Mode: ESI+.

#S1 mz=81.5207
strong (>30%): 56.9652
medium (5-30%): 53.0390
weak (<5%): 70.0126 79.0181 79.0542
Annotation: No annotation. Retention time: 1.8 min.

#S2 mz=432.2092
strong (>30%): 70.0653 [C4H8N+] 72.0808 [C4H10N+] 84.0444 [C4H6NO+] 86.0965 [C5H12N+] 102.0550 [C4H8NO2+] 187.1078 [C8H15N2O3+] 301.1151 [C11H17N4O6+ loss of C6H13NO2]
medium (5-30%): 56.0498 [C3H6N+] 74.0601 [C3H8NO+] 85.0397 [C3H5N2O+] 87.0553 [C3H7N2O+] 88.0394 [C3H6NO2+] 110.0236 [C5H4NO2+] 110.0713 [C5H8N3+] 127.0502 [C5H7N2O2+] 132.1021 [C6H14NO2+] 146.1178 [C7H16NO2+] 155.0454 [C6H7N2O3+] 172.0711 [C6H10N3O3+] 230.1138 [C9H16N3O4+] 243.1340 [C11H19N2O4+ loss of C6H11N3O4] 284.0870 [C11H14N3O6+ loss of C6H16N2O2]
Annotation: C17H30N5O8+; most likely C17H29N5O8 as [M+H]+. No structure assigned. Confidence 0.96. Retention time: 1.8 min.
Candidates for C17H29N5O8 [M+H]+, with the chance of each: CCC(C)C(NC(=O)C(CCC(=O)O)NC(=O)C(CC(N)=O)NC(=O)CN)C(=O)O (in silico): 0.06; CC(C)CC(NC(=O)C(CCC(=O)O)NC(=O)C(CC(N)=O)NC(=O)CN)C(=O)O (in silico): 0.05; none of these: 0.89

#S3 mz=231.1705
strong (>30%): 72.0809 [C4H10N+ loss of C7H13NO3] 86.0965 [C5H12N+ loss of C6H11NO3]
medium (5-30%): 55.0546 [C4H7+ loss of C7H16N2O3] 69.0700 132.1020 [C6H14NO2+ loss of C5H9NO] 231.1706 [C11H23N2O3+ precursor]
weak (<5%): 185.1651 [C10H21N2O+ loss of CH2O2]
Annotation: Putatively ValylIsoleucine (C11H22N2O3, [M+H]+): CCC(C)C(NC(=O)C(N)C(C)C)C(=O)O No standard was run, so an isomer is possible. Compound class: Organic acids and derivatives / Carboxylic acids and derivatives. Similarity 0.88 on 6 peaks. Retention time: 1.8 min.

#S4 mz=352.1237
strong (>30%): 84.0445 [C4H6NO+] 102.0550 [C4H8NO2+] 120.0808 [C8H10N+] 121.0285 [C7H5O2+] 141.0659 159.0765 162.0549 [C9H8NO2+ loss of C4H14O8] 166.0863 [C9H12NO2+ loss of C4H10O8] 187.0716 274.0923 [C11H16NO7+ loss of C2H6O3]
medium (5-30%): 60.0447 [C2H6NO+] 96.0444 [C5H6NO+] 112.0394 [C5H6NO2+] 123.0441 [C7H7O2+] 124.0393 [C6H6NO2+] 150.0553 [C8H8NO2+] 151.0392 [C8H7O3+] 167.0340 [C8H7O4+ loss of C5H15NO6] 179.0341 [C9H7O4+ loss of C4H15NO6] 196.0609 197.0446 334.1138 [C13H20NO9+ loss of H2O]
Annotation: C13H22NO10+; most likely C13H21NO10 as [M+H]+. No structure assigned. Confidence 0.96. Retention time: 2.0 min.
Candidates for C13H21NO10 [M+H]+, with the chance of each: N-Acetyl-9-O-acetylneuraminic acid, CC(=O)NC1C(O)CC(O)(C(=O)O)OC1C(O)C(O)COC(C)=O: 0.26; 7-O-Acetyl-N-acetylneuraminic acid, CC(=O)NC1C(O)CC(O)(C(=O)O)OC1C(OC(C)=O)C(O)CO: 0.10; CC(=O)NC1C(OC(C)=O)CC(O)(C(=O)O)OC1C(O)C(O)CO: 0.09; CC(=O)NC1C(O)CC(O)(C(=O)O)OC1C(O)C(CO)OC(C)=O: 0.05; none of these: 0.50

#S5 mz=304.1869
strong (>30%): 72.0809 [C4H10N+] 74.0601 [C3H8NO+] 86.0965 [C5H12N+] 113.0598 [C6H9O2+ loss of C7H17N3O3] 132.1020 [C6H14NO2+ loss of C7H12N2O3] 145.0973 [C6H13N2O2+ loss of C7H13NO3] 159.1129 [C7H15N2O2+ loss of C6H11NO3] 173.0922 [C7H13N2O3+ loss of C6H13NO2] 187.1080 [C8H15N2O3+ loss of C5H11NO2]
medium (5-30%): 56.0499 [C3H6N+] 60.0447 [C2H6NO+] 69.0336 [C4H5O+] 70.0653 [C4H8N+] 85.0285 [C4H5O2+] 87.0554 [C3H7N2O+] 88.0393 [C3H6NO2+] 100.0758 [C5H10NO+] 101.0711 [C4H9N2O+] 114.0914 [C6H12NO+ loss of C7H14N2O4] 125.0598 [C7H9O2+ loss of C6H17N3O3] 127.0503 [C5H7N2O2+ loss of C8H19NO3] 245.1285
Annotation: C13H26N3O5+; most likely C13H25N3O5 as [M+H]+. No structure assigned. Confidence 0.98. Retention time: 2.0 min.
Candidates for C13H25N3O5 [M+H]+, with the chance of each: Thr-Ala-Ile, CCC(C)C(NC(=O)C(C)NC(=O)C(N)C(C)O)C(=O)O: 0.30; Ser-Val-Val, CC(C)C(NC(=O)C(NC(=O)C(N)CO)C(C)C)C(=O)O: 0.05; Thr-Ala-Leu, CC(C)CC(NC(=O)C(C)NC(=O)C(N)C(C)O)C(=O)O: 0.03; none of these: 0.62

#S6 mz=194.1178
strong (>30%): 135.0442 [C8H7O2+ loss of C3H9N] 194.1177 [C11H16NO2+ precursor]
medium (5-30%): 58.0655 [C3H8N+ loss of C8H8O2] 107.0492 [C7H7O+ loss of C4H9NO] 120.0808 [C8H10N+ loss of C3H6O2] 148.1122 [C10H14N+ loss of CH2O2]
weak (<5%): 70.0652 [C4H8N+ loss of C7H8O2] 103.0542 105.0701 121.0648 141.9703 148.0761 [C9H10NO+ loss of C2H6O] 170.9735
Annotation: The ion is C11H16NO2+. May be an in-source fragment. Confidence 1.00. Retention time: 2.0 min.

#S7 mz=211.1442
strong (>30%): 70.0652 [C4H8N+ loss of C7H11NO2] 86.0965 [C5H12N+ loss of C6H7NO2] 211.1444 [C11H19N2O2+ precursor]
medium (5-30%): 69.0336 69.0700 72.0809 81.0700 84.0445 97.0285 98.0601 [C5H8NO+ loss of C6H11NO] 114.0914 [C6H12NO+ loss of C5H7NO] 138.1281 [C9H16N+ loss of C2H3NO2] 183.1495 [C10H19N2O+ loss of CO]
weak (<5%): 55.0546 67.0544 72.0444 [C3H6NO+ loss of C8H13NO] 81.0336 84.0809 91.0542 95.0856 183.1135 193.9733
Annotation: Formula C11H18N2O2, ion [M+H]+. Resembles Cyclo(proline-leucine) (CC(C)CC1NC(=O)C2CCCN2C1=O) but not peak for peak; possibly an isomer. (Carboxylic acids and derivatives). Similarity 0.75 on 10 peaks. Retention time: 2.0 min.

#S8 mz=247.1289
strong (>30%): 86.0965 [C5H12N+ loss of C5H7NO5]
medium (5-30%): 69.0700 [C5H9+ loss of C5H10N2O5] 70.0652 [C4H8N+ loss of C6H11NO5] 72.0808 [C4H10N+ loss of C6H9NO5] 74.0601 [C3H8NO+ loss of C7H11NO4] 84.0445 [C4H6NO+ loss of C6H13NO4] 88.0393 [C3H6NO2+ loss of C7H13NO3] 110.0237 [C5H4NO2+ loss of C5H15NO3] 116.0707 [C5H10NO2+ loss of C5H9NO3] 132.1020 [C6H14NO2+ loss of C4H5NO3] 134.0813 [C5H12NO3+ loss of C5H7NO2] 141.1022 [C7H13N2O+ loss of C3H6O4] 156.0812 166.0864 [C9H12NO2+ loss of CH7NO3] 187.1080 [C8H15N2O3+ loss of C2H4O2] 201.1234 [C9H17N2O3+ loss of CH2O2] 212.0916 [C10H14NO4+ loss of H2O + NH3] 247.1298 [C10H19N2O5+ precursor]
weak (<5%): 56.0498 [C3H6N+ loss of C7H13NO5] 84.0808 120.0808 [C8H10N+ loss of C2H9NO5] 229.1194
Annotation: The ion is C10H19N2O5+. Likely class: Carboxylic acids and derivatives. Confidence 1.00. Retention time: 2.0 min.

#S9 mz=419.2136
strong (>30%): 72.0809 [C4H10N+] 74.0601 [C3H8NO+] 86.0965 [C5H12N+] 207.0978 [C7H15N2O5+]
medium (5-30%): 56.0498 [C3H6N+] 70.0653 [C4H8N+] 84.0445 [C4H6NO+] 102.0550 [C4H8NO2+] 120.0656 [C4H10NO3+] 132.1021 [C6H14NO2+] 143.1181 [C7H15N2O+] 159.0765 [C6H11N2O3+] 171.1126 [C8H15N2O2+] 185.1651 [C10H21N2O+] 189.0872 [C7H13N2O4+] 201.1238 [C9H17N2O3+] 213.1598 [C11H21N2O2+] 217.0822 [C8H13N2O5+] 231.0978 [C9H15N2O5+ loss of C8H16N2O3] 243.1333 [C11H19N2O4+ loss of C6H12N2O4] 288.1199 [C11H18N3O6+ loss of C6H13NO2]
weak (<5%): 88.0394 [C3H6NO2+]
Annotation: C17H31N4O8+; most likely C17H30N4O8 as [M+H]+. No structure assigned. Confidence 0.96. Retention time: 2.0 min.

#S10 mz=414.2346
strong (>30%): 70.0652 [C4H8N+] 187.1078 [C8H15N2O3+]
medium (5-30%): 86.0964 [C5H12N+] 183.1129 [C9H15N2O2+] 228.1342 [C10H18N3O3+ loss of C8H14N2O3] 230.1136 [C9H16N3O4+ loss of C9H16N2O2]
weak (<5%): 72.0808 [C4H10N+] 84.0445 84.0808 110.0714 122.0713 136.0618 138.0911 141.1021 173.0919 183.1493 197.0926 211.1078 244.1293 267.0968 [C12H15N2O5+ loss of C6H17N3O] 414.2348 [C18H32N5O6+ precursor]
Annotation: C18H32N5O6+; most likely C18H31N5O6 as [M+H]+. No structure assigned. Confidence 0.97. Retention time: 2.0 min.
Candidates for C18H31N5O6 [M+H]+, with the chance of each: CC(C)CC(N)C(=O)NC(CC(N)=O)C(=O)N1CCCC1C(=O)NC(C)C(=O)O (in silico): 0.11; CCC(C)C(N)C(=O)NC(CC(N)=O)C(=O)N1CCCC1C(=O)NC(C)C(=O)O (in silico): 0.05; none of these: 0.84

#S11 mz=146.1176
strong (>30%): 86.0964 [C5H12N+ loss of C2H4O2] 118.0651
medium (5-30%): 69.0700 [C5H9+ loss of C2H7NO2] 72.0809 [C4H10N+ loss of C3H6O2] 91.0543 100.0758 [C5H10NO+ loss of C2H6O] 128.0496
weak (<5%): 56.0498 58.0654 81.0335 84.0808 100.0215 100.0475 100.1121 [C6H14N+ loss of CH2O2] 112.1121 117.0572 119.0492 128.0706 146.1176 [C7H16NO2+ precursor]
Annotation: The ion is C7H16NO2+. Likely class: Carboxylic acids and derivatives. Confidence 1.00. Retention time: 2.1 min.

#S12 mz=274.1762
strong (>30%): 72.0808 [C4H10N+] 86.0964 [C5H12N+ loss of C7H12N2O4] 129.1022 [C6H13N2O+ loss of C6H11NO3]
medium (5-30%): 55.0546 [C4H7+] 60.0447 [C2H6NO+] 70.0652 [C4H8N+] 84.0444 [C4H6NO+ loss of C8H18N2O3] 115.0866 [C5H11N2O+ loss of C7H13NO3] 118.0863 [C5H12NO2+ loss of C7H12N2O2] 121.0285 [C7H5O2+ loss of C5H19N3O2] 132.1019 [C6H14NO2+ loss of C6H10N2O2] 143.0816 [C6H11N2O2+ loss of C6H13NO2] 144.0656 [C6H10NO3+ loss of C6H14N2O] 151.0392 157.0972 [C7H13N2O2+ loss of C5H11NO2] 161.0921 [C6H13N2O3+ loss of C6H11NO] 167.0339 175.1072 [C7H15N2O3+ loss of C5H9NO] 197.0447 274.1756 [C12H24N3O4+ precursor]
weak (<5%): 96.0444 [C5H6NO+ loss of C7H18N2O3] 179.0340
Annotation: C12H24N3O4+; most likely C12H23N3O4 as [M+H]+. No structure assigned. Confidence 0.98. Retention time: 2.1 min.
Candidates for C12H23N3O4 [M+H]+, with the chance of each: Ala-Ala-Ile, CCC(C)C(NC(=O)C(C)NC(=O)C(C)N)C(=O)O: 0.12; Gly-Val-Val, CC(C)C(NC(=O)C(NC(=O)CN)C(C)C)C(=O)O: 0.12; none of these: 0.76

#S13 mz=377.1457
strong (>30%): 172.0870 [C10H10N3+] 243.0878 [C12H11N4O2+ loss of C5H10O4] 377.1454 [C17H21N4O6+ precursor]
medium (5-30%): 56.0498 57.0338 [C3H5O+] 69.0336 [C4H5O+] 70.0652 86.0964 99.0441 [C5H7O2+] 170.0926 198.0664 [C11H8N3O+ loss of C6H13NO5] 200.0820 [C11H10N3O+ loss of C6H11NO5] 216.0769 [C11H10N3O2+ loss of C6H11NO4] 218.0957
weak (<5%): 61.0109 61.0287 [C2H5O2+] 71.0492 [C4H7O+] 81.0335 [C5H5O+] 104.0529 120.0808 246.0911 359.1352 [C17H19N4O5+ loss of H2O]
Annotation: Level 3: C17H20N4O6 | [M+H]+ | Riboflavin or isomer | c1(C)cc2nc3c(O)nc(=O)nc-3n(CC(O)C(O)C(O)CO)c2cc1C. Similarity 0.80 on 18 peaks. Retention time: 2.2 min.

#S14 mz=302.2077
strong (>30%): 70.0653 [C4H8N+] 72.0809 [C4H10N+] 86.0965 [C5H12N+] 143.1180 [C7H15N2O+ loss of C7H13NO3] 157.1336 [C8H17N2O+ loss of C6H11NO3]
medium (5-30%): 55.0546 [C4H7+] 84.0808 [C5H10N+] 110.0713 [C5H8N3+ loss of C9H20O4] 120.0808 [C8H10N+ loss of C6H18N2O4] 132.0809 [C9H10N+ loss of C5H18N2O4] 132.1020 [C6H14NO2+ loss of C8H14N2O2] 159.0917 [C10H11N2+ loss of C4H17NO4] 171.1129 [C8H15N2O2+ loss of C6H13NO2] 185.1286 [C9H17N2O2+ loss of C5H11NO2] 215.1391 [C10H19N2O3+ loss of C4H9NO] 285.1234
weak (<5%): 69.0700 [C5H9+] 116.0707 [C5H10NO2+ loss of C9H18N2O2] 118.0862 [C5H12NO2+ loss of C9H16N2O2] 129.1022 [C6H13N2O+ loss of C8H15NO3] 130.0652 [C9H8N+ loss of C5H20N2O4] 203.1392
Annotation: C14H28N3O4+; most likely C14H27N3O4 as [M+H]+. No structure assigned. Confidence 0.99. Retention time: 2.3 min.
Candidates for C14H27N3O4 [M+H]+, with the chance of each: Ala-Ile-Val, CCC(C)C(NC(=O)C(C)N)C(=O)NC(C(=O)O)C(C)C: 0.08; Ala-Val-Ile, CCC(C)C(NC(=O)C(NC(=O)C(C)N)C(C)C)C(=O)O: 0.07; none of these: 0.85

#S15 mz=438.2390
strong (>30%): 147.0440 [C9H7O2+] 204.1019 [C12H14NO2+] 438.2384 [C25H32N3O4+ precursor]
medium (5-30%): 72.0808 [C4H10N+] 91.0542 119.0491 [C8H7O+] 275.1753 [C16H23N2O2+ loss of C9H9NO2] 292.2018 [C16H26N3O2+ loss of C9H6O2]
weak (<5%): 112.1120 203.1179 [C12H15N2O+] 218.1175 221.1284 [C12H17N2O2+] 274.1913 [C16H24N3O+ loss of C9H8O3]
Annotation: C25H31N3O4, [M+H]+: Dicoumaroyl Spermidine or an isomer (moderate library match). O=C(C=Cc1ccc(O)cc1)NCCCCNCCCNC(=O)C=Cc1ccc(O)cc1. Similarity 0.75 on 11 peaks. Retention time: 2.3 min.

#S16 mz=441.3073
strong (>30%): 70.0652 [C4H8N+] 86.0964 [C5H12N+] 177.0547 [C10H9O3+] 215.1391 [C10H19N2O3+]
medium (5-30%): 72.0808 [C4H10N+] 117.0334 [C8H5O+] 145.0285 [C9H5O2+] 199.1805 [C11H23N2O+] 229.1548 [C11H21N2O3+] 265.1553 [C14H21N2O3+ loss of C8H20N2O2]
weak (<5%): 89.0385 116.0706 [C5H10NO2+] 120.0808 [C8H10N+] 149.0597 185.1651 213.1599 227.1751 349.0718 357.1804
Annotation: The ion is C22H41N4O5+. Another ion of the same compound would help confirm this. Confidence 0.92. Retention time: 2.4 min.

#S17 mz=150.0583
strong (>30%): 56.0499 [C3H6N+ loss of C2H6O2S] 61.0110 [C2H5S+ loss of C3H7NO2] 104.0530 [C4H10NS+ loss of CH2O2] 133.0320 [C5H9O2S+ loss of NH3]
medium (5-30%): 74.0237 [C2H4NO2+ loss of C3H8S] 74.0601 [C3H8NO+ loss of C2H4OS] 87.0264 [C4H7S+ loss of CH5NO2] 102.0551 [C4H8NO2+ loss of CH4S] 105.0701 122.0601 150.0564
weak (<5%): 84.0446 [C4H6NO+ loss of CH6OS] 85.0286 [C4H5O2+ loss of CH7NS] 86.0601 94.0656 132.0448
Annotation: Level 2: Methionine | C5H11NO2S | [M+H]+ | CSCCC(N)C(=O)O. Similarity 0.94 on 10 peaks. Retention time: 2.6 min.

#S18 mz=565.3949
strong (>30%): 70.0653 [C4H8N+] 565.3969 [C30H53N4O6+ precursor]
medium (5-30%): 60.0560 105.0701 [C8H9+] 112.0870 [C5H10N3+] 115.0867 [C5H11N2O+] 116.0707 [C5H10NO2+] 130.0976 [C5H12N3O+] 158.0925 [C6H12N3O2+ from *C(CCCN=C(N)N)C(=O)O] 175.1195 [C6H15N4O2+ from *NC(CCCN=C(N)N)C(=O)O] 209.1326 [C16H17+] 319.2427 337.2530 547.3867 [C30H51N4O5+ loss of H2O]
weak (<5%): 72.0808 [C4H10N+] 81.0700 [C6H9+] 86.0965 93.0699 [C7H9+] 95.0855 [C7H11+] 107.0856 [C8H11+] 119.0856 [C9H11+] 159.1171 [C12H15+]
Annotation: [M+H]+, C30H52N4O6, CC(CCC(=O)NC(CCCN=C(N)N)C(=O)O)C1CCC2C3C(O)CC4CC(O)CCC4(C)C3CC(O)C12C, Arg-CA [level 2]. Retention time: 2.6 min.

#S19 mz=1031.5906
strong (>30%): 126.0214 337.2508 462.2649 [C29H36NO4+] 480.2754
medium (5-30%): 81.0695 [C6H9+] 95.0851 [C7H11+] 105.0695 [C8H9+] 107.0851 [C8H11+] 119.0850 [C9H11+] 133.1006 [C10H13+] 145.1005 [C11H13+] 157.1005 [C12H13+] 159.1161 [C12H15+] 171.1160 [C13H15+] 185.1317 [C14H17+] 199.1473 [C15H19+] 208.0629 209.1316 [C8H21N2O2S+] 213.1628 227.1422 [C16H19O+] 319.2404 498.2860
Annotation: The ion is C52H91N2O14S2+. Likely class: Steroids and steroid derivatives. Confidence 1.00. Retention time: 2.6 min.
Candidates for C26H45NO7S [2M+H]+, with the chance of each: taurohyocholic acid, CC(CCC(=O)NCCS(=O)(=O)O)C1CCC2C3C(O)C(O)C4CC(O)CCC4(C)C3CCC12C: 0.30; none of these: 0.70

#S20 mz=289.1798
strong (>30%): 151.0754 [C9H11O2+ loss of C9H14O] 191.1067 [C12H15O2+ loss of C6H10O] 289.1802 [C18H25O3+ precursor]
medium (5-30%): 67.0544 [C5H7+] 81.0699 [C6H9+] 95.0855 [C7H11+ loss of C11H14O3] 123.0804 [C8H11O+ loss of C10H14O2] 135.0805 [C9H11O+ loss of C9H14O2] 163.0753 [C10H11O2+ loss of C8H14O] 163.1118 [C11H15O+ loss of C7H10O2] 173.0962 [C12H13O+ loss of C6H12O2] 176.0833 177.0911 [C11H13O2+ loss of C7H12O] 189.0910 [C12H13O2+ loss of C6H12O] 203.1068 [C13H15O2+ loss of C5H10O] 205.1224 [C13H17O2+ loss of C5H8O] 215.1067 [C14H15O2+ loss of C4H10O] 261.1848 [C17H25O2+ loss of CO] 271.1695 [C18H23O2+ loss of H2O]
weak (<5%): 109.1012 [C8H13+ loss of C10H12O3] 145.1013 [C11H13+ loss of C7H12O3] 175.0756 [C11H11O2+ loss of C7H14O]
Annotation: The ion is C18H25O3+. Confidence 0.99. Retention time: 2.6 min.

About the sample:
Source: Mus musculus
Mass spectrometer: Q Exactive
Sample: material: small intestine contents; time: 89 days post infection; treatment: Trypanosoma cruzi infection; method: C8 reverse phase, positive mode, Q Exactive ddMS2
Study: Mice GIMap Small-Intestine Positive
